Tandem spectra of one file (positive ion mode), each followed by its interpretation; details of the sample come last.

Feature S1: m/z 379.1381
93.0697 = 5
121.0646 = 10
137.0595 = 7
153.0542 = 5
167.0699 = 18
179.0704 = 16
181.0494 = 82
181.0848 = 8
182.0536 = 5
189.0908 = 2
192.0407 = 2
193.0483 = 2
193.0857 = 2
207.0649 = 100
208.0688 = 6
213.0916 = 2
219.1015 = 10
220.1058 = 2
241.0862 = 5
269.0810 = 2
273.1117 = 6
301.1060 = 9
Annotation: C19H23O8+; most likely C19H22O8 as [M+H]+. No structure assigned. Estimated probability 0.94. Retention 8.9 min.
Ranked candidates for C19H22O8 [M+H]+: COc1cc(C(=O)C(CO)c2cc(OC)c(O)c(OC)c2)cc(OC)c1O (0.18) | COc1cc(C(=O)C(CO)Oc2c(OC)cccc2OC)cc(OC)c1O (0.07) | none of these (0.75)
Peak formulas, by exact mass: 93.0697: C7H9+ | 121.0646: C8H9O+ | 137.0595: C8H9O2+ | 153.0542: C8H9O3+ | 167.0699: C9H11O3+ | 179.0704: C10H11O3+ | 181.0494: C9H9O4+ | 181.0848: C10H13O3+ | 207.0649: C11H11O4+ | 219.1015: C13H15O3+ | 241.0862: C15H13O3+ | 273.1117: C16H17O4+ | 301.1060: C17H17O5+ (loss of C2H6O3)

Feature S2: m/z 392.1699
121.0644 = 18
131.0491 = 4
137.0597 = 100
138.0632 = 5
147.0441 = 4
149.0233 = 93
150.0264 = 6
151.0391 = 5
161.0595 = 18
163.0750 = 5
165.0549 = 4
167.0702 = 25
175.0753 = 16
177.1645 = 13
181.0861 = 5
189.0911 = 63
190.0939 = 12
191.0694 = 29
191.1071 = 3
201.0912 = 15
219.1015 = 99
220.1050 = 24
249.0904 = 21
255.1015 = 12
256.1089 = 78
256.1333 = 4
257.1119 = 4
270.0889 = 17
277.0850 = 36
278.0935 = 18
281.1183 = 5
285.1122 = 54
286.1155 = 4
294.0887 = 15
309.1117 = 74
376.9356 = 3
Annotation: C20H26NO7+; most likely C20H22O7 as [M+NH4]+. No structure assigned. Estimated probability 0.90. Retention 8.9 min.
Peak formulas, by exact mass: 121.0644: C8H9O+ | 137.0597: C8H9O2+ | 149.0233: C8H5O3+ | 151.0391: C8H7O3+ | 161.0595: C10H9O2+ | 163.0750: C10H11O2+ | 167.0702: C9H11O3+ | 175.0753: C11H11O2+ | 177.1645: C13H21+ | 181.0861: C10H13O3+ | 189.0911: C12H13O2+ | 191.0694: C11H11O3+ | 201.0912: C13H13O2+ | 219.1015: C13H15O3+ | 249.0904: C17H13O2+ | 255.1015: C16H15O3+ | 256.1089: C16H16O3+• | 256.1333: C16H18NO2+ | 270.0889: C16H14O4+• | 277.0850: C18H13O3+ | 278.0935: C18H14O3+• | 285.1122: C17H17O4+ | 294.0887: C18H14O4+• | 309.1117: C19H17O4+ (loss of CH9NO3)

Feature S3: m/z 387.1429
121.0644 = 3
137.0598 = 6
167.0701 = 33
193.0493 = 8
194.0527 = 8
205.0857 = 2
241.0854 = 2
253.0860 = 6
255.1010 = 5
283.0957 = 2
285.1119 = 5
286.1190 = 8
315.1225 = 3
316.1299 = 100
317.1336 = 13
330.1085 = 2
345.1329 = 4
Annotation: Best ion formula, uncertain: C21H23O7+. Estimated probability 0.69. Retention 9.0 min.
Peak formulas, by exact mass: 137.0598: C8H9O2+ | 167.0701: C9H11O3+ | 193.0493: C10H9O4+ | 253.0860: C16H13O3+ | 255.1010: C16H15O3+ | 285.1119: C17H17O4+ | 316.1299: C18H20O5+• | 345.1329: C19H21O6+ (loss of C2H2O)

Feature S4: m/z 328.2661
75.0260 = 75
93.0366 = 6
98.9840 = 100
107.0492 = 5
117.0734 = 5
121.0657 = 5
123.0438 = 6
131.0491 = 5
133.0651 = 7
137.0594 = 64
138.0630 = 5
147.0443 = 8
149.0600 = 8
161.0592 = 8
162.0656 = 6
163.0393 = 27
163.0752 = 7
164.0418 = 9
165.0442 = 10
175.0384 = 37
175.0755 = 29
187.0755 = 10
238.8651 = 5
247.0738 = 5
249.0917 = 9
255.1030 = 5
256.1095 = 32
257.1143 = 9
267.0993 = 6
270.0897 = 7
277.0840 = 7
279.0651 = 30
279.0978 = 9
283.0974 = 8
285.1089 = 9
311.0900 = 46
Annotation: Unknown. Retention 8.9 min.

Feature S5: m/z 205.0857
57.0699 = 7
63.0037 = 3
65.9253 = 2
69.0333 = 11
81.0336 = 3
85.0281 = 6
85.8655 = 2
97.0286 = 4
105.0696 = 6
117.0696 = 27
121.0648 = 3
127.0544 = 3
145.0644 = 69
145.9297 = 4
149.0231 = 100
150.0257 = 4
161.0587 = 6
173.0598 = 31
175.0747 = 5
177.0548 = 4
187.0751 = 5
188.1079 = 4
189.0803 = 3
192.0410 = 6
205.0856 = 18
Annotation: The ion is C12H13O3+. Estimated probability 1.00. Retention 8.9 min.
Peak formulas, by exact mass: 57.0699: C4H9+ | 69.0333: C4H5O+ | 85.0281: C4H5O2+ | 97.0286: C5H5O2+ | 105.0696: C8H9+ | 117.0696: C9H9+ (loss of C3H4O3) | 145.0644: C10H9O+ (loss of C2H4O2) | 149.0231: C8H5O3+ (loss of C4H8) | 161.0587: C10H9O2+ (loss of C2H4O) | 173.0598: C11H9O2+ (loss of CH4O) | 175.0747: C11H11O2+ (loss of CH2O) | 177.0548: C10H9O3+ (loss of C2H4) | 187.0751: C12H11O2+ (loss of H2O) | 205.0856: C12H13O3+ precursor

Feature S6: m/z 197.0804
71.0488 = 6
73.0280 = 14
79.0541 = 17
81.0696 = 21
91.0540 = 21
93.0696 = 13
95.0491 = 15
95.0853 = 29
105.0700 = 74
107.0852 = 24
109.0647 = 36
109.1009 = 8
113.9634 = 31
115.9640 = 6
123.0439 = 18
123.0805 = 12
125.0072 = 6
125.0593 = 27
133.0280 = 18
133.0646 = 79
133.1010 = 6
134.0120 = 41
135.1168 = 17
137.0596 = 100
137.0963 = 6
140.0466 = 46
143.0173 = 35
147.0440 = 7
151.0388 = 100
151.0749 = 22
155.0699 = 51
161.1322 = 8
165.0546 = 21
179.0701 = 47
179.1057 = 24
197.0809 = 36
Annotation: The ion is C10H13O4+. Estimated probability 1.00. Retention 8.9 min.
Peak formulas, by exact mass: 71.0488: C4H7O+ | 73.0280: C3H5O2+ | 79.0541: C6H7+ | 81.0696: C6H9+ | 91.0540: C7H7+ | 93.0696: C7H9+ | 95.0491: C6H7O+ | 95.0853: C7H11+ | 105.0700: C8H9+ (loss of C2H4O4) | 107.0852: C8H11+ (loss of C2H2O4) | 109.0647: C7H9O+ (loss of C3H4O3) | 109.1009: C8H13+ (loss of C2O4) | 123.0439: C7H7O2+ (loss of C3H6O2) | 123.0805: C8H11O+ (loss of C2H2O3) | 125.0593: C7H9O2+ (loss of C3H4O2) | 133.0280: C8H5O2+ (loss of C2H8O2) | 133.0646: C9H9O+ (loss of CH2O2 + H2O) | 137.0596: C8H9O2+ (loss of C2H4O2) | 140.0466: C7H8O3+• | 147.0440: C9H7O2+ (loss of CH6O2) | 151.0388: C8H7O3+ (loss of C2H6O) | 151.0749: C9H11O2+ (loss of CH2O2) | 155.0699: C8H11O3+ (loss of C2H2O) | 165.0546: C9H9O3+ (loss of CH4O) | 179.0701: C10H11O3+ (loss of H2O) | 197.0809: C10H13O4+ precursor

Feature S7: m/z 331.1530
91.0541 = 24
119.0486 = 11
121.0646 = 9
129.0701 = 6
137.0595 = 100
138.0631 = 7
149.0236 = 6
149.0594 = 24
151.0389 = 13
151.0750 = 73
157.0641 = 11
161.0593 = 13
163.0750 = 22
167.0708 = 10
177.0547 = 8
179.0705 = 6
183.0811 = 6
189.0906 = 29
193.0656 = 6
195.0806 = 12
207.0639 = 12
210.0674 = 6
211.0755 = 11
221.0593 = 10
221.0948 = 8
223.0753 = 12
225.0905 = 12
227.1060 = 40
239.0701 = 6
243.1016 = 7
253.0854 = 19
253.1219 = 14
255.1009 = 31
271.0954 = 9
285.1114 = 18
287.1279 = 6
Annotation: The ion is C19H23O5+. Estimated probability 1.00. Retention 8.9 min.
Peak formulas, by exact mass: 91.0541: C7H7+ | 119.0486: C8H7O+ | 121.0646: C8H9O+ | 129.0701: C10H9+ | 137.0595: C8H9O2+ | 149.0236: C8H5O3+ | 149.0594: C9H9O2+ | 151.0389: C8H7O3+ | 151.0750: C9H11O2+ | 157.0641: C11H9O+ | 161.0593: C10H9O2+ | 163.0750: C10H11O2+ | 167.0708: C9H11O3+ | 177.0547: C10H9O3+ | 179.0705: C10H11O3+ | 183.0811: C13H11O+ | 189.0906: C12H13O2+ | 195.0806: C14H11O+ | 211.0755: C14H11O2+ | 221.0948: C16H13O+ | 225.0905: C15H13O2+ | 227.1060: C15H15O2+ | 243.1016: C15H15O3+ (loss of C4H8O2) | 253.0854: C16H13O3+ (loss of C3H10O2) | 253.1219: C17H17O2+ (loss of C2H6O3) | 255.1009: C16H15O3+ (loss of C3H8O2) | 271.0954: C16H15O4+ (loss of C3H8O) | 285.1114: C17H17O4+ (loss of C2H6O) | 287.1279: C17H19O4+ (loss of C2H4O)

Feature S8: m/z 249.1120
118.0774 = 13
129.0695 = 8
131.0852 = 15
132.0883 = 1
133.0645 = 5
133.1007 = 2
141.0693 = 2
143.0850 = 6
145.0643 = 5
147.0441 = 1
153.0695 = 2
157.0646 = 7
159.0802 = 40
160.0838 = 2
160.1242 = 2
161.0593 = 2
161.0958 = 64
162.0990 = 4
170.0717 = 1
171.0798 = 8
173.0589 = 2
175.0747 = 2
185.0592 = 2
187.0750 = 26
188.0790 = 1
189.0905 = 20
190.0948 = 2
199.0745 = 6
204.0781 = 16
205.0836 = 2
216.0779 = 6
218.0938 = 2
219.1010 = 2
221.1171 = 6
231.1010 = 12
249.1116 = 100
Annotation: The ion is C14H17O4+. Estimated probability 1.00. Retention 8.9 min.
Peak formulas, by exact mass: 118.0774: C9H10+• | 129.0695: C10H9+ | 131.0852: C10H11+ | 133.0645: C9H9O+ | 143.0850: C11H11+ | 145.0643: C10H9O+ | 157.0646: C11H9O+ (loss of C3H8O3) | 159.0802: C11H11O+ (loss of C3H6O3) | 161.0958: C11H13O+ (loss of C3H4O3) | 171.0798: C12H11O+ (loss of C2H6O3) | 187.0750: C12H11O2+ (loss of C2H6O2) | 189.0905: C12H13O2+ (loss of C2H4O2) | 199.0745: C13H11O2+ (loss of CH6O2) | 204.0781: C12H12O3+• | 221.1171: C13H17O3+ (loss of CO) | 231.1010: C14H15O3+ (loss of H2O) | 249.1116: C14H17O4+ precursor

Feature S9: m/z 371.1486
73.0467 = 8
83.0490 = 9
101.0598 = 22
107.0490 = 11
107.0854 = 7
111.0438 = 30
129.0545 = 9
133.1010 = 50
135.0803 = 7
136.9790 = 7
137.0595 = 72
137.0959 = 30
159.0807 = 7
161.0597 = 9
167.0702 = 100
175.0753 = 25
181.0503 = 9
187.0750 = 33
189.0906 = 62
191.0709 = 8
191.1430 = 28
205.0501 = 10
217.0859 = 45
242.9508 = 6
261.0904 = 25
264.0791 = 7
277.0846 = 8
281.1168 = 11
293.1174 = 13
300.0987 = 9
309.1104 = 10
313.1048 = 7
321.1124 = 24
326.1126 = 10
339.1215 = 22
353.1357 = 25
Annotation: The ion is C21H23O6+. Estimated probability 1.00. Retention 9.0 min.
Peak formulas, by exact mass: 83.0490: C5H7O+ | 101.0598: C5H9O2+ | 107.0490: C7H7O+ | 107.0854: C8H11+ | 111.0438: C6H7O2+ | 129.0545: C6H9O3+ | 133.1010: C10H13+ | 135.0803: C9H11O+ | 137.0595: C8H9O2+ | 137.0959: C9H13O+ | 159.0807: C11H11O+ | 161.0597: C10H9O2+ | 167.0702: C9H11O3+ | 175.0753: C11H11O2+ | 181.0503: C9H9O4+ | 187.0750: C12H11O2+ | 189.0906: C12H13O2+ | 191.0709: C11H11O3+ | 191.1430: C13H19O+ | 205.0501: C11H9O4+ | 217.0859: C13H13O3+ | 261.0904: C18H13O2+ | 277.0846: C18H13O3+ (loss of C3H10O3) | 281.1168: C18H17O3+ (loss of C3H6O3) | 293.1174: C19H17O3+ (loss of C2H6O3) | 321.1124: C20H17O4+ (loss of CH6O2) | 339.1215: C20H19O5+ (loss of CH4O)

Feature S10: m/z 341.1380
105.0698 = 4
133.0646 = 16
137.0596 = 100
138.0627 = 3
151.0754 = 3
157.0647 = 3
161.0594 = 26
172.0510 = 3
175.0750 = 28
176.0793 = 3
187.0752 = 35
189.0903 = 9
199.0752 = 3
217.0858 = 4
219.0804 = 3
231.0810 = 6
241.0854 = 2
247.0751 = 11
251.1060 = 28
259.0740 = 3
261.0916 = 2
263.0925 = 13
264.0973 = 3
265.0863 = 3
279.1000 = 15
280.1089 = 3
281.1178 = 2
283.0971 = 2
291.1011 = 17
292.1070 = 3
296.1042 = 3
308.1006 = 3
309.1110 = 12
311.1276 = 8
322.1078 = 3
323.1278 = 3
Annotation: The ion is C20H21O5+. Estimated probability 1.00. Retention 9.0 min.
Peak formulas, by exact mass: 133.0646: C9H9O+ | 137.0596: C8H9O2+ | 161.0594: C10H9O2+ | 175.0750: C11H11O2+ | 187.0752: C12H11O2+ | 189.0903: C12H13O2+ | 231.0810: C17H11O+ | 247.0751: C17H11O2+ (loss of C3H10O3) | 251.1060: C17H15O2+ (loss of C3H6O3) | 291.1011: C19H15O3+ (loss of CH6O2) | 309.1110: C19H17O4+ (loss of CH4O) | 311.1276: C19H19O4+ (loss of CH2O)

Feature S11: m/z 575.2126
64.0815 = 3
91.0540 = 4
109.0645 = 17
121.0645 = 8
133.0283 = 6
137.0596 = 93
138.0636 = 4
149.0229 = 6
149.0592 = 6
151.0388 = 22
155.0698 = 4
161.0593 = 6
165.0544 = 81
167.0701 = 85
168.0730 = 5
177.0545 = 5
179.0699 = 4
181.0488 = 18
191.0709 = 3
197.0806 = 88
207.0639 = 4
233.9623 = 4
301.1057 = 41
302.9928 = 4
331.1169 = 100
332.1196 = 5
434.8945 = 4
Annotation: C29H35O12+; most likely C29H34O12 as [M+H]+. No structure assigned. Estimated probability 0.91. Retention 8.9 min.
Peak formulas, by exact mass: 91.0540: C7H7+ | 109.0645: C7H9O+ | 121.0645: C8H9O+ | 133.0283: C8H5O2+ | 137.0596: C8H9O2+ | 149.0229: C8H5O3+ | 149.0592: C9H9O2+ | 151.0388: C8H7O3+ | 155.0698: C8H11O3+ | 161.0593: C10H9O2+ | 165.0544: C9H9O3+ | 167.0701: C9H11O3+ | 177.0545: C10H9O3+ | 181.0488: C9H9O4+ | 197.0806: C10H13O4+ | 301.1057: C17H17O5+ | 331.1169: C18H19O6+

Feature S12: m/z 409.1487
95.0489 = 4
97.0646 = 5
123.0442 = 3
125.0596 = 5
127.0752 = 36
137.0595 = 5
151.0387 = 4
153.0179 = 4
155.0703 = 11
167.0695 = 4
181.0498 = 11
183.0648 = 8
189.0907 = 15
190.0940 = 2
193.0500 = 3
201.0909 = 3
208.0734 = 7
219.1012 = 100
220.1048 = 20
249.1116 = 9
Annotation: C20H25O9+; most likely C20H24O9 as [M+H]+. No structure assigned. Estimated probability 0.84. Retention 9.0 min.
Peak formulas, by exact mass: 95.0489: C6H7O+ | 97.0646: C6H9O+ | 125.0596: C7H9O2+ | 127.0752: C7H11O2+ | 137.0595: C8H9O2+ | 151.0387: C8H7O3+ | 155.0703: C8H11O3+ | 181.0498: C9H9O4+ | 183.0648: C9H11O4+ | 189.0907: C12H13O2+ | 219.1012: C13H15O3+ | 249.1116: C14H17O4+

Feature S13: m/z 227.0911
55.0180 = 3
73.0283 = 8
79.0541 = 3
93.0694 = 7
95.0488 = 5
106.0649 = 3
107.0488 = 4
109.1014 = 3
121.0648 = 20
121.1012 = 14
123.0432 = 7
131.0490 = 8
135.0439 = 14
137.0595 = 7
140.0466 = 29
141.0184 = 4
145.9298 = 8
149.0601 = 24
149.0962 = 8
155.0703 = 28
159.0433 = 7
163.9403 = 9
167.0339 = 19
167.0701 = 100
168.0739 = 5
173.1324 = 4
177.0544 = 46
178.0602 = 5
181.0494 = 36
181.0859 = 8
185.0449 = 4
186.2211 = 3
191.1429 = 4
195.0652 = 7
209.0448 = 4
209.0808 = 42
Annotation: C11H15O5+; most likely C11H14O5 as [M+H]+. No structure assigned. Estimated probability 0.94. Retention 8.9 min.
Peak formulas, by exact mass: 73.0283: C3H5O2+ | 93.0694: C7H9+ | 95.0488: C6H7O+ | 121.0648: C8H9O+ | 121.1012: C9H13+ | 123.0432: C7H7O2+ | 131.0490: C9H7O+ (loss of C2H8O4) | 135.0439: C8H7O2+ (loss of C3H8O3) | 137.0595: C8H9O2+ (loss of C3H6O3) | 140.0466: C7H8O3+• | 141.0184: C6H5O4+ (loss of C5H10O) | 149.0601: C9H9O2+ (loss of C2H6O3) | 149.0962: C10H13O+ (loss of CH2O4) | 155.0703: C8H11O3+ (loss of C3H4O2) | 159.0433: C10H7O2+ (loss of CH8O3) | 167.0339: C8H7O4+ (loss of C3H8O) | 167.0701: C9H11O3+ (loss of C2H4O2) | 177.0544: C10H9O3+ (loss of CH6O2) | 181.0494: C9H9O4+ (loss of C2H6O) | 181.0859: C10H13O3+ (loss of CH2O2) | 195.0652: C10H11O4+ (loss of CH4O) | 209.0808: C11H13O4+ (loss of H2O)

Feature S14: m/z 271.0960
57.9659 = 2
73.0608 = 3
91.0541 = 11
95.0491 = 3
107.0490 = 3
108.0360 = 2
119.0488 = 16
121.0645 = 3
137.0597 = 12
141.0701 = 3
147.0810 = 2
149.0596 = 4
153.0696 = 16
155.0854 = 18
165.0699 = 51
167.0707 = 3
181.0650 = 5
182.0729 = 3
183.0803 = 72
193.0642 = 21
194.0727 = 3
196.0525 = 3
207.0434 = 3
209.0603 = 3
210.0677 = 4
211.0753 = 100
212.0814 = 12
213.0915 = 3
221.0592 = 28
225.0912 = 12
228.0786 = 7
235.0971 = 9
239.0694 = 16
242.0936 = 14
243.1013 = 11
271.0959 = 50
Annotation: The ion is C16H15O4+. Class: Stilbenes. Estimated probability 1.00. Retention 9.0 min.
Peak formulas, by exact mass: 91.0541: C7H7+ | 119.0488: C8H7O+ | 137.0597: C8H9O2+ | 153.0696: C12H9+ | 155.0854: C12H11+ | 165.0699: C13H9+ | 181.0650: C13H9O+ (loss of C3H6O3) | 183.0803: C13H11O+ (loss of C3H4O3) | 193.0642: C14H9O+ (loss of C2H6O3) | 211.0753: C14H11O2+ (loss of C2H4O2) | 221.0592: C15H9O2+ (loss of CH6O2) | 225.0912: C15H13O2+ (loss of CH2O2) | 239.0694: C15H11O3+ (loss of CH4O) | 242.0936: C15H14O3+• | 243.1013: C15H15O3+ (loss of CO) | 271.0959: C16H15O4+ precursor

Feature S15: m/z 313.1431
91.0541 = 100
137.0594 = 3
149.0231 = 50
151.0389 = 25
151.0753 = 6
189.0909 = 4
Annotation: The ion is C19H21O4+. Class: Benzene and substituted derivatives. Estimated probability 1.00. Retention 9.0 min.
Peak formulas, by exact mass: 91.0541: C7H7+ | 149.0231: C8H5O3+ | 151.0389: C8H7O3+ | 151.0753: C9H11O2+ | 189.0909: C12H13O2+

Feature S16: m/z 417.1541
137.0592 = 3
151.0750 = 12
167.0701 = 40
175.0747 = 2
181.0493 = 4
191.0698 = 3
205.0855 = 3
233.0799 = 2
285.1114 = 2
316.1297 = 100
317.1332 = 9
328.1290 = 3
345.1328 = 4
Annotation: C22H25O8+; most likely C22H24O8 as [M+H]+. No structure assigned. Estimated probability 0.73. Retention 9.0 min.
Peak formulas, by exact mass: 151.0750: C9H11O2+ | 167.0701: C9H11O3+ | 181.0493: C9H9O4+ | 316.1297: C18H20O5+•

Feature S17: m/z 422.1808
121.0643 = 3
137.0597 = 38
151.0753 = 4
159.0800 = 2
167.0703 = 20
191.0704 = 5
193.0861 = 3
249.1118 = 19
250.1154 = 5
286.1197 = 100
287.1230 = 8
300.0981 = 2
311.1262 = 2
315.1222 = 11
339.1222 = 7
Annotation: C21H28NO8+; most likely C21H24O8 as [M+NH4]+. No structure assigned. Estimated probability 0.94. Retention 8.9 min.
Peak formulas, by exact mass: 137.0597: C8H9O2+ | 151.0753: C9H11O2+ | 167.0703: C9H11O3+ | 191.0704: C11H11O3+ | 249.1118: C14H17O4+ | 286.1197: C17H18O4+• | 315.1222: C18H19O5+ | 339.1222: C20H19O5+ (loss of CH9NO3)

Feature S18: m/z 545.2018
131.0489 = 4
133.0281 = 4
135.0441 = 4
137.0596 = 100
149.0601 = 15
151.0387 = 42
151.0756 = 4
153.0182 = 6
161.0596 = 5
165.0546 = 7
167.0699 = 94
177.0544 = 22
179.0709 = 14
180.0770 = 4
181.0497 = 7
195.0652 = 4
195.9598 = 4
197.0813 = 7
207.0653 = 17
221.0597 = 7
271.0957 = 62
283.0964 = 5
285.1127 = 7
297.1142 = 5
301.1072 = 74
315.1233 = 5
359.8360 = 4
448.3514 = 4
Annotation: C28H33O11+; most likely C28H32O11 as [M+H]+. No structure assigned. Estimated probability 0.98. Retention 8.9 min.
Peak formulas, by exact mass: 131.0489: C9H7O+ | 137.0596: C8H9O2+ | 149.0601: C9H9O2+ | 151.0387: C8H7O3+ | 151.0756: C9H11O2+ | 153.0182: C7H5O4+ | 161.0596: C10H9O2+ | 165.0546: C9H9O3+ | 167.0699: C9H11O3+ | 177.0544: C10H9O3+ | 179.0709: C10H11O3+ | 181.0497: C9H9O4+ | 195.0652: C10H11O4+ | 197.0813: C10H13O4+ | 207.0653: C11H11O4+ | 221.0597: C15H9O2+ | 271.0957: C16H15O4+ | 283.0964: C17H15O4+ | 285.1127: C17H17O4+ | 301.1072: C17H17O5+ | 315.1233: C18H19O5+

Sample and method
Listed for the study as a whole: Bacteria, Fungi
Acquired on: Q Exactive Plus
Preparation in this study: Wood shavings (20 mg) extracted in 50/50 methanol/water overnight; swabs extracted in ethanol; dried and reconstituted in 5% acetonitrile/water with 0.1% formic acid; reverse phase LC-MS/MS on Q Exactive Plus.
Method: reverse phase LC-MS/MS, Q Exactive Plus
Material: wood shavings extract
Dataset: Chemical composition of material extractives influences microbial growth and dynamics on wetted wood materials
Tags: metabolomics, built environment, wood
Repository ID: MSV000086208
